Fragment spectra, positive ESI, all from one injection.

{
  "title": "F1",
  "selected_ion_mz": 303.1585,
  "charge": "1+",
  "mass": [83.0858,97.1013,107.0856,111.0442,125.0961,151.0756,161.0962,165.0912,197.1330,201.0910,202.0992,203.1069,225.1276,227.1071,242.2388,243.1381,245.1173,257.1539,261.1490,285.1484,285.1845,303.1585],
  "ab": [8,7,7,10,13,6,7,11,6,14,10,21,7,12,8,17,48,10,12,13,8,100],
  "ion": ["C6H11+","C7H13+","C8H11+","C6H7O2+","C8H13O+","C9H11O2+","C11H13O+","C10H13O2+","C15H17+","C13H13O2+","C13H14O2+•","C13H15O2+","C16H17O+ loss of C2H6O3","C15H15O2+ loss of C3H8O2","","C16H19O2+ loss of C2H4O2","C15H17O3+ loss of C3H6O","C17H21O2+ loss of CH2O2","C16H21O3+ loss of C2H2O","C18H21O3+ loss of H2O","","C18H23O4+ (precursor)"]
}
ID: Ion formula C18H23O4+; adduct and structure open. Estimated probability 1.00. Observed at 528 s.

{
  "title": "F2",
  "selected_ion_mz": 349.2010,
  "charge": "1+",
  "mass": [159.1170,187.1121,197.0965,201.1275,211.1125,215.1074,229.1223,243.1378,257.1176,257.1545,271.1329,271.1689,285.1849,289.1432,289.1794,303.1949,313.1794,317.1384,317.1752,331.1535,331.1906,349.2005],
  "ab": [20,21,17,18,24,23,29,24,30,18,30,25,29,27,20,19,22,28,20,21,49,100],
  "ion": ["C12H15+","C13H15O+","","C14H17O+","","C14H15O2+","C15H17O2+","C16H19O2+","","C17H21O2+ loss of C3H8O3","C17H19O3+ loss of C3H10O2","C18H23O2+ loss of C2H6O3","C19H25O2+ loss of CH2O2 + H2O","C17H21O4+ loss of C3H8O","C18H25O3+ loss of C2H4O2","C19H27O3+ loss of CH2O2","C20H25O3+ loss of 2 H2O","","C19H25O4+ loss of CH4O","","C20H27O4+ loss of H2O","C20H29O5+ (precursor)"]
}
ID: Ion formula C20H29O5+; adduct and structure open. Estimated probability 0.99. Observed at 530 s.

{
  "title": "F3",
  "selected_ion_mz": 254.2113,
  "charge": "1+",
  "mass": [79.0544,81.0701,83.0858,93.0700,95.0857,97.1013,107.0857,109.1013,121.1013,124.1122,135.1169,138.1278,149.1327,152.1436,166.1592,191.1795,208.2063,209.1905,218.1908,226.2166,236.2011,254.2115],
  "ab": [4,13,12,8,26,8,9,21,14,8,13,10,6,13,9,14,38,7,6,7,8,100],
  "ion": ["C6H7+","C6H9+","C6H11+","C7H9+","C7H11+","C7H13+","C8H11+","C8H13+","C9H13+","C8H14N+","C10H15+","C9H16N+","C11H17+","C10H18N+","C11H20N+ loss of C4H8O2","C14H23+ loss of CH5NO2","C14H26N+ loss of CH2O2","C14H25O+ loss of CH3NO","C15H24N+ loss of 2 H2O","C14H28NO+ loss of CO","C15H26NO+ loss of H2O","C15H28NO2+ (precursor)"]
}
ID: Ion formula C15H28NO2+; adduct and structure open. Estimated probability 0.99. Observed at 533 s.

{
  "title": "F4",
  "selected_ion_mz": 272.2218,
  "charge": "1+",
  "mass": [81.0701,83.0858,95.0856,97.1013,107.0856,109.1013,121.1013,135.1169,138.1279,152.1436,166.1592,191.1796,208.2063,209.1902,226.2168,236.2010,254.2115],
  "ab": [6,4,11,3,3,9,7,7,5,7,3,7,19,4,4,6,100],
  "ion": ["C6H9+","C6H11+","C7H11+","","","C8H13+","C9H13+","C10H15+","C9H16N+","C10H18N+","","C14H23+ loss of CH7NO3","C14H26N+ loss of CH2O2 + H2O","C14H25O+ loss of CH5NO2","C14H28NO+ loss of CH2O2","C15H26NO+ loss of 2 H2O","C15H28NO2+ loss of H2O"]
}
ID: C15H30NO3+; most likely C15H29NO3 as [M+H]+. No structure assigned. Estimated probability 0.98. Observed at 533 s.
Candidates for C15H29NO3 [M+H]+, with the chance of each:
- 15-amino-15-oxopentadecanoic acid, NC(=O)CCCCCCCCCCCCCC(=O)O (in silico) (0.16)
- other (0.84)

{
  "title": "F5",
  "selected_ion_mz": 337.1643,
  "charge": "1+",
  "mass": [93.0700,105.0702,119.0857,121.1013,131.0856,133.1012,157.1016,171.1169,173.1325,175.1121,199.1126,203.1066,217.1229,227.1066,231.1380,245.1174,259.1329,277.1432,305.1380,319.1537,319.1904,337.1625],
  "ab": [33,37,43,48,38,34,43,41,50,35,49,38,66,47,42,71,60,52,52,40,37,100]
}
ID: Unknown. Observed at 533 s.

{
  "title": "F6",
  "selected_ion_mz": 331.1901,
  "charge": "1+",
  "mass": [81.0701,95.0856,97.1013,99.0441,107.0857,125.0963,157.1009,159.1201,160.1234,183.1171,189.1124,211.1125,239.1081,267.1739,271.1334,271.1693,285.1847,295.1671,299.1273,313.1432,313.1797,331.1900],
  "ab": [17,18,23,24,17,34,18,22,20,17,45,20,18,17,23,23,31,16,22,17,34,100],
  "ion": ["C6H9+","C7H11+","C7H13+","C5H7O2+","C8H11+","C8H13O+","C12H13+","","","C14H15+","C9H17O4+","C15H15O+","","C19H23O+ loss of CH2O2 + H2O","C17H19O3+ loss of C3H8O","C18H23O2+ loss of C2H4O2","C19H25O2+ loss of CH2O2","","","","C20H25O3+ loss of H2O","C20H27O4+ (precursor)"]
}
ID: Ion formula C20H27O4+; adduct and structure open. Estimated probability 0.96. Observed at 536 s.

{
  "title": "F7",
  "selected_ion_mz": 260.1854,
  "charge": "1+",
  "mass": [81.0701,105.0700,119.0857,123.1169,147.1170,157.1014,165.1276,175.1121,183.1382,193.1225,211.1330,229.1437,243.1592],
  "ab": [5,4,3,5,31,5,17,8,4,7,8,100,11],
  "ion": ["C6H9+","","","C9H15+","C11H15+","C12H13+","C11H17O+ loss of C2H9NO3","C12H15O+ loss of CH11NO3","","C12H17O2+ loss of CH9NO2","C12H19O3+ loss of CH7NO","C12H21O4+ loss of CH5N","C13H23O4+ loss of NH3"]
}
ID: Ion formula C13H26NO4+; adduct and structure open. Estimated probability 1.00. Observed at 539 s.

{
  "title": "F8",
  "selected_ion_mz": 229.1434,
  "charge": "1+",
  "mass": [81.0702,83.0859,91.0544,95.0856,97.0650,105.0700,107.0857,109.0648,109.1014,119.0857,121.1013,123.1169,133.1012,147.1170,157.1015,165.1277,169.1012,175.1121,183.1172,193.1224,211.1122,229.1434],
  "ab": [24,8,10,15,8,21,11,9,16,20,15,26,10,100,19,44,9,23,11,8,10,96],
  "ion": ["C6H9+","C6H11+","C7H7+","C7H11+","C6H9O+","C8H9+","C8H11+","C7H9O+","C8H13+","C9H11+","C9H13+","C9H15+","C10H13+ loss of C2H8O4","C11H15+ loss of CH6O4","C12H13+ loss of H8O4","C11H17O+ loss of CH2O2 + H2O","","C12H15O+ loss of 3 H2O","","C12H17O2+ loss of 2 H2O","","C12H21O4+ (precursor)"]
}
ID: C12H20O4, [M+H]+: FA 12:2;O2 or an isomer (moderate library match). The places of the oxygens and of any double bond are not determined. Possibly an in-source product of F7. Observed at 539 s.

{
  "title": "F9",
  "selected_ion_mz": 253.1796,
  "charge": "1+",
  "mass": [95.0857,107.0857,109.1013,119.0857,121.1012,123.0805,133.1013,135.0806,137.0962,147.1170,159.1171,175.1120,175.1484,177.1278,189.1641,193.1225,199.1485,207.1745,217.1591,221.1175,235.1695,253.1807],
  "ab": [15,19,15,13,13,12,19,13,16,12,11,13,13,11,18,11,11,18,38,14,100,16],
  "ion": ["C7H11+","C8H11+","C8H13+","C9H11+","C9H13+","C8H11O+","C10H13+","C9H11O+","C9H13O+","C11H15+","C12H15+ loss of C3H10O3","C12H15O+ loss of C3H10O2","C13H19+ loss of C2H6O3","C12H17O+ loss of C3H8O2","C14H21+ loss of CH2O2 + H2O","C12H17O2+ loss of C3H8O","C15H19+ loss of 3 H2O","C14H23O+ loss of CH2O2","C15H21O+ loss of 2 H2O","","C15H23O2+ loss of H2O","C15H25O3+ (precursor)"]
}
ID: C15H25O3+; most likely C15H24O3 as [M+H]+. No structure assigned. Estimated probability 0.83. Observed at 539 s.

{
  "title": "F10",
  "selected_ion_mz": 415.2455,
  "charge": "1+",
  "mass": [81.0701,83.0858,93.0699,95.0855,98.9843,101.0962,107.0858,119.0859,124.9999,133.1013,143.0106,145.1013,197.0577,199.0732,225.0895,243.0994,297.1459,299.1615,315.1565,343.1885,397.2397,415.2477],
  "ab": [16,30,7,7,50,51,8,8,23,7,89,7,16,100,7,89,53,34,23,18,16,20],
  "ion": ["C6H9+","C6H11+","","","H4O4P+","C6H13O+","","","C2H6O4P+","","C2H8O5P+","","C6H14O5P+","C6H16O5P+","C8H18O5P+","C8H20O6P+","C12H26O6P+","C12H28O6P+","C12H28O7P+","C14H32O7P+ loss of C4H8O","","C18H40O8P+ (precursor)"]
}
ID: C18H39O8P, [M+H]+: O(CCOP(=O)(OCCOCCCC)OCCOCCCC)CCC(C)O or an isomer (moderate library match). Observed at 543 s.

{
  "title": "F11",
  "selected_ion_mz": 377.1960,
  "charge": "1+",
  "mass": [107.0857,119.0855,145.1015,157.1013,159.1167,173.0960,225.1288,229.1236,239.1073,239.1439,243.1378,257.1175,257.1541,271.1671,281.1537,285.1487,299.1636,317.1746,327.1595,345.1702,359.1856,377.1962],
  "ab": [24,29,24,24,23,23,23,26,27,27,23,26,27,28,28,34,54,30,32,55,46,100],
  "ion": ["C8H11+","C9H11+","C11H13+","C12H13+","C12H15+","C12H13O+","","","","C17H19O+","C16H19O2+","C16H17O3+","C17H21O2+","","C19H21O2+ loss of C2H8O4","C18H21O3+ loss of C3H8O3","C19H23O3+ loss of C2H6O3","C19H25O4+ loss of C2H4O2","C20H23O4+ loss of CH6O2","C20H25O5+ loss of CH4O","C21H27O5+ loss of H2O","C21H29O6+ (precursor)"]
}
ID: C21H29O6+; most likely C21H28O6 as [M+H]+. No structure assigned. Estimated probability 0.87. Observed at 544 s.

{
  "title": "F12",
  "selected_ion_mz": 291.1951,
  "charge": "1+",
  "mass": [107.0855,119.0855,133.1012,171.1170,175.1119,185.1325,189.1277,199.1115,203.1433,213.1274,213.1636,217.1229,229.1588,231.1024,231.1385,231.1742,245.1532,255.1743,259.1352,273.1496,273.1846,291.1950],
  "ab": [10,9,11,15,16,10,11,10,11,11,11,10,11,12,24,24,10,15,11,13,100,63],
  "ion": ["C8H11+","C9H11+","C10H13+","C13H15+","C12H15O+","C14H17+","C13H17O+","","C14H19O+ loss of C4H8O2","C15H17O+ loss of C3H10O2","C16H21+ loss of C2H6O3","C14H17O2+ loss of C4H10O","C16H21O+ loss of C2H6O2","","C15H19O2+ loss of C3H8O","C16H23O+ loss of C2H4O2","C16H21O2+ loss of C2H6O","C18H23O+ loss of 2 H2O","","","C18H25O2+ loss of H2O","C18H27O3+ (precursor)"]
}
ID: C18H27O3+; most likely C18H26O3 as [M+H]+. No structure assigned. Estimated probability 0.93. Observed at 545 s.

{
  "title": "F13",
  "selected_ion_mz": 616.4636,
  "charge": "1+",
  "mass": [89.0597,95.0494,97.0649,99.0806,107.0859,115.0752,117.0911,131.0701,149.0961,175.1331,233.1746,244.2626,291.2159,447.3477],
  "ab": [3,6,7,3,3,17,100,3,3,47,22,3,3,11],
  "ion": ["","C6H7O+","C6H9O+","","","C6H11O2+","C6H13O2+","","","C9H19O3+","C12H25O4+","","",""]
}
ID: PPG (10), CC(O)COC(C)COC(C)COC(C)COC(C)COC(C)COC(C)COC(C)COC(C)COC(C)CO or a close isomer (C30H62O11, [M+NH4]+). Estimated probability 0.91. Observed at 546 s.
Candidates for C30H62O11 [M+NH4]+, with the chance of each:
- PPG (10), CC(O)COC(C)COC(C)COC(C)COC(C)COC(C)COC(C)COC(C)COC(C)COC(C)CO (0.46)
- CC(O)COC(C)COC(C)COC(C)COC(C)COCC(C)OCC(C)OCC(C)OCC(C)OCC(C)O (0.10)
- other (0.44)

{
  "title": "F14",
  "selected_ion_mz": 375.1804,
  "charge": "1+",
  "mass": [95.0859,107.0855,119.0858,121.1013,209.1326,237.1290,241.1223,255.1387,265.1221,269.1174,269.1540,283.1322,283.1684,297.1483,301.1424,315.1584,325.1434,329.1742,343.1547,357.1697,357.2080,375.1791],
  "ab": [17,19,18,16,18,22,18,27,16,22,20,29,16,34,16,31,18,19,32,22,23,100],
  "ion": ["C7H11+","C8H11+","C9H11+","C9H13+","C16H17+","","C16H17O2+","C17H19O2+","C18H17O2+","C17H17O3+","C18H21O2+","C18H19O3+ loss of C3H8O3","","C19H21O3+ loss of C2H6O3","","C19H23O4+ loss of C2H4O2","C20H21O4+ loss of CH6O2","C20H25O4+ loss of CH2O2","C20H23O5+ loss of CH4O","C21H25O5+ loss of H2O","","C21H27O6+ (precursor)"]
}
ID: Ion formula C21H27O6+; adduct and structure open. Estimated probability 1.00. Observed at 547 s.

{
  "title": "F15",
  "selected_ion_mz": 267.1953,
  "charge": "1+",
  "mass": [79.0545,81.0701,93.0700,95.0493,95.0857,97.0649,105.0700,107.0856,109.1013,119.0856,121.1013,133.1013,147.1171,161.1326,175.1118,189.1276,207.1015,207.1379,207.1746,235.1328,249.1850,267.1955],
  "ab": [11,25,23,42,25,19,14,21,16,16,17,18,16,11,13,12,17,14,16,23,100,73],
  "ion": ["C6H7+","C6H9+","C7H9+","C6H7O+","C7H11+","C6H9O+","C8H9+","C8H11+","C8H13+","C9H11+","C9H13+","C10H13+","C11H15+","C12H17+","","C13H17O+ loss of C3H10O2","","C13H19O2+ loss of C3H8O","C14H23O+ loss of C2H4O2","","C16H25O2+ loss of H2O","C16H27O3+ (precursor)"]
}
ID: Ion formula C16H27O3+; adduct and structure open. Estimated probability 1.00. Observed at 548 s.

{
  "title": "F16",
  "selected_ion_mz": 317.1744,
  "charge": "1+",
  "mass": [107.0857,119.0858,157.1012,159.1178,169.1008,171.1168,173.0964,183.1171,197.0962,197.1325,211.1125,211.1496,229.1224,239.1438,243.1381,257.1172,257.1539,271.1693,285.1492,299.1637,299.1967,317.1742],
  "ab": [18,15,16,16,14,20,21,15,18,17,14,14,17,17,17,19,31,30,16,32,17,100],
  "ion": ["C8H11+","C9H11+","C12H13+","C12H15+","C13H13+","C13H15+","C12H13O+","C14H15+","C14H13O+","C15H17+","C15H15O+","","C15H17O2+ loss of C4H8O2","C17H19O+ loss of C2H6O3","C16H19O2+ loss of C3H6O2","C16H17O3+ loss of C3H8O","C17H21O2+ loss of C2H4O2","C18H23O2+ loss of CH2O2","C18H21O3+ loss of CH4O","C19H23O3+ loss of H2O","","C19H25O4+ (precursor)"]
}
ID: Ion formula C19H25O4+; adduct and structure open. Estimated probability 1.00. Observed at 548 s.

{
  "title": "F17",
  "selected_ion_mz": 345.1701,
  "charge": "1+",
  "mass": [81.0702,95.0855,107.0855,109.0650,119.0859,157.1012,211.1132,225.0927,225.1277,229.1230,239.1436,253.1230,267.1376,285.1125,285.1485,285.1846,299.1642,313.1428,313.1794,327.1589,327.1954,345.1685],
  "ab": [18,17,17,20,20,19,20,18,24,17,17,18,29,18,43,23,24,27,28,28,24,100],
  "ion": ["C6H9+","C7H11+","C8H11+","C7H9O+","C9H11+","C12H13+","","","C16H17O+","C15H17O2+","C17H19O+","C17H17O2+ loss of C3H8O3","C18H19O2+ loss of C2H6O3","C17H17O4+ loss of C3H8O","C18H21O3+ loss of C2H4O2","","C19H23O3+ loss of CH2O2","C19H21O4+ loss of CH4O","","C20H23O4+ loss of H2O","","C20H25O5+ (precursor)"]
}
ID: Ion formula C20H25O5+; adduct and structure open. Estimated probability 1.00. Observed at 548 s.

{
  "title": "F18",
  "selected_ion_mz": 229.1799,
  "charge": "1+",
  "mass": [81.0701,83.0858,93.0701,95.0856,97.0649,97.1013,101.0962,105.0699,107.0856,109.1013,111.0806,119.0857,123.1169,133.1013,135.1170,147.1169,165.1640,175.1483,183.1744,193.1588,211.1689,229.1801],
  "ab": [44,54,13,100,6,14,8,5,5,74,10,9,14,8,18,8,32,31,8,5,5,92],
  "ion": ["C6H9+","C6H11+","C7H9+","C7H11+","C6H9O+","C7H13+","C6H13O+","C8H9+","C8H11+","C8H13+","C7H11O+","C9H11+","C9H15+","C10H13+ loss of C3H12O3","C10H15+ loss of C3H10O3","C11H15+ loss of C2H10O3","C12H21+ loss of CH2O2 + H2O","C13H19+ loss of 3 H2O","C12H23O+ loss of CH2O2","C13H21O+ loss of 2 H2O","C13H23O2+ loss of H2O","C13H25O3+ (precursor)"]
}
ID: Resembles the [M+H-H2O]+ spectrum of Brassylic acid (O=C(O)CCCCCCCCCCCC(=O)O, m/z 227.1642); the precursor differs by +H2. (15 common, 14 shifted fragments) That gives C13H25O3+. Reads as two more hydrogens (a reduced form). The link is tentative. Observed at 549 s.

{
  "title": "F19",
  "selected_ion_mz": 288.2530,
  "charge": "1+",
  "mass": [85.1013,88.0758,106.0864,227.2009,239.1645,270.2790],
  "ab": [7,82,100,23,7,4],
  "ion": ["C6H13+","C4H10NO+","C4H12NO2+","C14H27O2+ loss of C2H7NO","",""]
}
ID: Lauryl diethanolamide, CCCCCCCCCCCC(=O)N(CCO)CCO or a close isomer (C16H33NO3, [M+H]+). Estimated probability 0.99. Observed at 549 s.
Candidates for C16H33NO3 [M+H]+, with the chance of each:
- Lauryl diethanolamide, CCCCCCCCCCCC(=O)N(CCO)CCO (0.11)
- other (0.89)

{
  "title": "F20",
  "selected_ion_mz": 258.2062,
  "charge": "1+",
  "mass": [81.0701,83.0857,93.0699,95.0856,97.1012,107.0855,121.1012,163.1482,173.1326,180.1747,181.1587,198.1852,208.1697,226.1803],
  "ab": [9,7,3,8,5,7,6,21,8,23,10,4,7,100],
  "ion": ["C6H9+","C6H11+","","C7H11+","C7H13+","C8H11+","C9H13+","C12H19+ loss of C2H9NO3","C13H17+ loss of CH11NO3","C12H22N+ loss of C2H6O3","C12H21O+ loss of C2H7NO2","","C13H22NO+ loss of CH6O2","C13H24NO2+ loss of CH4O"]
}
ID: Ion formula C14H28NO3+; adduct and structure open. Estimated probability 1.00. Observed at 550 s.

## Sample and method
Source given for the study: environmental samples
Instrument: Q-Exactive
Preparation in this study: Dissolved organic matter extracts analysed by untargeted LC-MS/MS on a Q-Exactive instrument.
Method: Q-Exactive LC-MS/MS
Material: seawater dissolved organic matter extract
Dataset: DOM Scripps Pier - 02162016
Keywords: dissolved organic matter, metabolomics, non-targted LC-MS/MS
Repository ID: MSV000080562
